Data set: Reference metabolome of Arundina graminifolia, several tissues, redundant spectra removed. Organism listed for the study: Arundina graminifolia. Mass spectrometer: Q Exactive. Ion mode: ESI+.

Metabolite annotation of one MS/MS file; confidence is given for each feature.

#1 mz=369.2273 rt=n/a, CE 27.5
**Vs [over 70%]** 137.060 [C8H9O2+]
**S [30 to 70%]** 277.180 [C17H25O3+ loss of C3H8O3]
**M [10 to 30%]** 81.071 [C6H9+] 109.065 [C7H9O+] 111.044 [C6H7O2+] 249.185 [C16H25O2+]
**W [up to 10%]** 95.086 [C7H11+] 147.117 [C11H15+] 175.112 [C12H15O+] 231.175 [C16H23O+]
Best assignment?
Composition C20H33O6+; not identified further. Estimated probability 0.92.

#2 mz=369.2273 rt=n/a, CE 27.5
**Vs [over 70%]** 137.060 [C8H9O2+]
**S [30 to 70%]** 81.071 [C6H9+] 277.180 [C17H25O3+ loss of C3H8O3]
**M [10 to 30%]** 109.065 [C7H9O+] 111.044 [C6H7O2+] 249.185 [C16H25O2+]
**W [up to 10%]** 67.055 [C5H7+] 91.055 [C7H7+] 161.096 [C11H13O+] 231.174 [C16H23O+]
What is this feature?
Composition C20H33O6+; not identified further. Estimated probability 0.92.

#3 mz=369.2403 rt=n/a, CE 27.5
**Vs [over 70%]** 369.240 [C22H34NaO3+ (precursor)]
**W [up to 10%]** 67.055 [C5H7+] 81.071 [C6H9+] 91.055 [C7H7+] 93.070 [C7H9+] 95.086 [C7H11+] 107.086 [C8H11+] 119.086 [C9H11+] 133.101 [C10H13+] 151.075 [C9H11O2+]
Best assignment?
Likely formula C22H34O3 ([M+Na]+, ion C22H34NaO3+). Estimated probability 0.98.
Structure candidates for C22H34O3 [M+Na]+, most likely first: 21% Androstanolone propionate, CCC(=O)OC1CCC2C3CCC4CC(=O)CCC4(C)C3CCC12C; 4% 3Beta-Hydroxy-23,24-Bisnorchol-5-Enic Acid, CC(C(=O)O)C1CCC2C3CC=C4CC(O)CCC4(C)C3CCC12C; 4% CC(=O)OC1CCC2(C)C(CCC3C4CCCC(=O)C4(C)CCC32)C1; 4% COC(=O)CC1CCC2C3CC=C4CC(O)CCC4(C)C3CCC12C; 3% CC(=O)COC1CCC2C3CCC4CC(=O)CCC4(C)C3CCC12C; 64% other

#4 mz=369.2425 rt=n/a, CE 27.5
**Vs [over 70%]** 369.243 [C24H33O3+ (precursor)]
**M [10 to 30%]** 67.055 [C5H7+] 79.055 [C6H7+] 81.071 [C6H9+] 91.055 [C7H7+] 105.070 [C8H9+] 129.070 [C10H9+] 143.086 [C11H11+] 171.081 [C12H11O+] 351.232 [C24H31O2+ loss of H2O]
Which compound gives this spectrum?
Composition C24H33O3+; not identified further. Estimated probability 0.99.

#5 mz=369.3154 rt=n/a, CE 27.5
**Vs [over 70%]** 81.071 [C6H9+] 95.086 [C7H11+] 369.316 [C26H41O+ (precursor)]
**S [30 to 70%]** 67.055 [C5H7+] 69.071 [C5H9+] 93.071 [C7H9+] 107.086 [C8H11+] 109.102 [C8H13+] 119.086 [C9H11+] 121.102 [C9H13+]
What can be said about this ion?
Composition C26H41O+; not identified further. Estimated probability 0.99.
